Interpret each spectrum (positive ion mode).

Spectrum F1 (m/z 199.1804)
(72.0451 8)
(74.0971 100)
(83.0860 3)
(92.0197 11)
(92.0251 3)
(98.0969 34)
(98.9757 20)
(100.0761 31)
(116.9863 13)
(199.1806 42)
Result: C11H23N2O+; most likely C11H22N2O as [M+H]+. No structure assigned. Observed at 6.0 min.
Assigned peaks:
m/z 72.0451 C3H6NO+ (loss of C8H17N)
m/z 74.0971 C4H12N+ (loss of C7H11NO)
m/z 98.0969 C6H12N+ (loss of C5H11NO)
m/z 100.0761 C5H10NO+ (loss of C6H13N)
m/z 199.1806 C11H23N2O+ precursor
Structure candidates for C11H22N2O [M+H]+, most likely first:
3-cyclohexyl-1,1-diethylurea, CCN(CC)C(=O)NC1CCCCC1, p=14%
something else, p=86%

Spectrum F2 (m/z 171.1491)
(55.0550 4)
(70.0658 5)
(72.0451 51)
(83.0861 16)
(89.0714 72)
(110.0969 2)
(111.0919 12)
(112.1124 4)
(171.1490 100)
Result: C9H19N2O+; most likely C9H18N2O as [M+H]+. No structure assigned. Observed at 6.1 min.
Assigned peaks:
m/z 55.0550 C4H7+ (loss of C5H12N2O)
m/z 70.0658 C4H8N+ (loss of C5H11NO)
m/z 72.0451 C3H6NO+ (loss of C6H13N)
m/z 83.0861 C6H11+ (loss of C3H8N2O)
m/z 89.0714 C3H9N2O+ (loss of C6H10)
m/z 111.0919 C6H11N2+ (loss of C3H8O)
m/z 112.1124 C7H14N+ (loss of C2H5NO)
m/z 171.1490 C9H19N2O+ precursor
Structure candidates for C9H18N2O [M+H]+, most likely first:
3-Cyclohexyl-1,1-dimethylurea, CN(C)C(=O)NC1CCCCC1, p=28%
something else, p=72%

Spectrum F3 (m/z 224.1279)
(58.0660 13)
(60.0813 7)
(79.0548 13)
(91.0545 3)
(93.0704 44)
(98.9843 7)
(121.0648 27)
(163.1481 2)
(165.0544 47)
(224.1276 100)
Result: The ion is C12H18NO3+. Observed at 6.1 min.
Assigned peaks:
m/z 58.0660 C3H8N+ (loss of C9H10O3)
m/z 60.0813 C3H10N+ (loss of C9H8O3)
m/z 79.0548 C6H7+ (loss of C6H11NO3)
m/z 91.0545 C7H7+ (loss of C5H11NO3)
m/z 93.0704 C7H9+ (loss of C5H9NO3)
m/z 121.0648 C8H9O+ (loss of C4H9NO2)
m/z 165.0544 C9H9O3+ (loss of C3H9N)
m/z 224.1276 C12H18NO3+ precursor
Structure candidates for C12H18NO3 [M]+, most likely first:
tyrosine betaine, C[N+](C)(C)C(Cc1ccc(O)cc1)C(=O)O, p=10%
C[N+](C)(C)CC(OC(=O)O)c1ccccc1 (in silico), p=5%
something else, p=85%

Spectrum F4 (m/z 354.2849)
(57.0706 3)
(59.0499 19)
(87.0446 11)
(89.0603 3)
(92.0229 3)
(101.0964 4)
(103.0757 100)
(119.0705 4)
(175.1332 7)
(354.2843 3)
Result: C17H40NO6+; most likely C17H36O6 as [M+NH4]+. No structure assigned. Class: Organooxygen compounds. Observed at 6.1 min.
Assigned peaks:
m/z 59.0499 C3H7O+
m/z 87.0446 C4H7O2+
m/z 103.0757 C5H11O2+
m/z 175.1332 C9H19O3+ (loss of C8H21NO3)
m/z 354.2843 C17H40NO6+ precursor
Structure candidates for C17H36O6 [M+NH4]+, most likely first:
CCCCOCCOCCOCOCCOCCOCCCC, p=42%
something else, p=58%

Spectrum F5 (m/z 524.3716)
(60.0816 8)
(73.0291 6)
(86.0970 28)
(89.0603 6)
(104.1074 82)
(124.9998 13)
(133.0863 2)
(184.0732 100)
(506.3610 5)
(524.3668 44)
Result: Level 3: LPC 18:0 | C26H54NO7P | [M+H]+. Observed at 6.1 min.
Assigned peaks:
m/z 60.0816 C3H10N+
m/z 73.0291 C3H5O2+
m/z 86.0970 C5H12N+
m/z 104.1074 C5H14NO+
m/z 124.9998 C2H6O4P+
m/z 184.0732 C5H15NO4P+
m/z 506.3610 C26H53NO6P+ (loss of H2O)
m/z 524.3668 C26H55NO7P+ precursor

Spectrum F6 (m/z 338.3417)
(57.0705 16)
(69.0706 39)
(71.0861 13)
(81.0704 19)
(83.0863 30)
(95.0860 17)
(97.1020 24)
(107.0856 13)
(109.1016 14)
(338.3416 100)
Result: Tentative: FA 22:1 amide (C22H43NO, [M+H]+). The chain is known only by its carbons and double bonds. Observed at 6.1 min.
Assigned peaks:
m/z 57.0705 C4H9+
m/z 69.0706 C5H9+
m/z 71.0861 C5H11+
m/z 81.0704 C6H9+
m/z 83.0863 C6H11+
m/z 95.0860 C7H11+
m/z 97.1020 C7H13+
m/z 107.0856 C8H11+
m/z 109.1016 C8H13+
m/z 338.3416 C22H44NO+ precursor

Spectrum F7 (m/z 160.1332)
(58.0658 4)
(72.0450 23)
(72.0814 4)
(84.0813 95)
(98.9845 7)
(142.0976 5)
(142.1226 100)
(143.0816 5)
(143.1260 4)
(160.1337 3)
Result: The ion is C8H18NO2+. Observed at 6.2 min.
Assigned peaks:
m/z 58.0658 C3H8N+ (loss of C5H10O2)
m/z 72.0450 C3H6NO+ (loss of C5H12O)
m/z 72.0814 C4H10N+ (loss of C4H8O2)
m/z 84.0813 C5H10N+ (loss of C3H8O2)
m/z 142.1226 C8H16NO+ (loss of H2O)
m/z 160.1337 C8H18NO2+ precursor

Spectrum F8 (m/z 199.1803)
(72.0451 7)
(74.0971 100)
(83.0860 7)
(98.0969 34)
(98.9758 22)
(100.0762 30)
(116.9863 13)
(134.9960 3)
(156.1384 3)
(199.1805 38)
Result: C11H23N2O+; most likely C11H22N2O as [M+H]+. No structure assigned. Observed at 6.2 min.
Assigned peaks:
m/z 72.0451 C3H6NO+ (loss of C8H17N)
m/z 74.0971 C4H12N+ (loss of C7H11NO)
m/z 83.0860 C6H11+ (loss of C5H12N2O)
m/z 98.0969 C6H12N+ (loss of C5H11NO)
m/z 100.0762 C5H10NO+ (loss of C6H13N)
m/z 199.1805 C11H23N2O+ precursor
Structure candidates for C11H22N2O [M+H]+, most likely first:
3-cyclohexyl-1,1-diethylurea, CCN(CC)C(=O)NC1CCCCC1, p=14%
something else, p=86%

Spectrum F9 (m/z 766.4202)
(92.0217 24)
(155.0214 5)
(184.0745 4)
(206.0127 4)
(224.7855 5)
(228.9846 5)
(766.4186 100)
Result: No confident match or formula. Observed at 6.2 min.

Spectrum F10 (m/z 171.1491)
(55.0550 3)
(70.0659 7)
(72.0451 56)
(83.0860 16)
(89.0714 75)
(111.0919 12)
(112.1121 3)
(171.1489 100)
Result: C9H19N2O+; most likely C9H18N2O as [M+H]+. No structure assigned. Observed at 6.2 min.
Assigned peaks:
m/z 55.0550 C4H7+ (loss of C5H12N2O)
m/z 70.0659 C4H8N+ (loss of C5H11NO)
m/z 72.0451 C3H6NO+ (loss of C6H13N)
m/z 83.0860 C6H11+ (loss of C3H8N2O)
m/z 89.0714 C3H9N2O+ (loss of C6H10)
m/z 111.0919 C6H11N2+ (loss of C3H8O)
m/z 112.1121 C7H14N+ (loss of C2H5NO)
m/z 171.1489 C9H19N2O+ precursor
Structure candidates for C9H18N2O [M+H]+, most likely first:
3-Cyclohexyl-1,1-dimethylurea, CN(C)C(=O)NC1CCCCC1, p=28%
something else, p=72%

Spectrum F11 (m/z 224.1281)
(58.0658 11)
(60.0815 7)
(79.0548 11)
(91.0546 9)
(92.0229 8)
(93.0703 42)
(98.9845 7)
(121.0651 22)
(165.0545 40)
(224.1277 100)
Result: The ion is C12H18NO3+. Observed at 6.2 min.
Assigned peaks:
m/z 58.0658 C3H8N+ (loss of C9H10O3)
m/z 60.0815 C3H10N+ (loss of C9H8O3)
m/z 79.0548 C6H7+ (loss of C6H11NO3)
m/z 91.0546 C7H7+ (loss of C5H11NO3)
m/z 93.0703 C7H9+ (loss of C5H9NO3)
m/z 121.0651 C8H9O+ (loss of C4H9NO2)
m/z 165.0545 C9H9O3+ (loss of C3H9N)
m/z 224.1277 C12H18NO3+ precursor
Structure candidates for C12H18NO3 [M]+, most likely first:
tyrosine betaine, C[N+](C)(C)C(Cc1ccc(O)cc1)C(=O)O, p=10%
C[N+](C)(C)CC(OC(=O)O)c1ccccc1 (in silico), p=5%
something else, p=85%

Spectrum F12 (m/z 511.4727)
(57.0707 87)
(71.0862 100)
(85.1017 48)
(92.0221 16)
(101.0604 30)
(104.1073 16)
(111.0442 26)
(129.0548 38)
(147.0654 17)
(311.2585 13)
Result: The ion is C32H63O4+. Observed at 6.2 min.
Assigned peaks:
m/z 57.0707 C4H9+
m/z 71.0862 C5H11+
m/z 85.1017 C6H13+
m/z 101.0604 C5H9O2+
m/z 111.0442 C6H7O2+
m/z 129.0548 C6H9O3+
m/z 147.0654 C6H11O4+
m/z 311.2585 C19H35O3+

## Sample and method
MS platform: Q-Exactive MS
Study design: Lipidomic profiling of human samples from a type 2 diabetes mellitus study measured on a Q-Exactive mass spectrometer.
This injection: run type: pooled QC
Study: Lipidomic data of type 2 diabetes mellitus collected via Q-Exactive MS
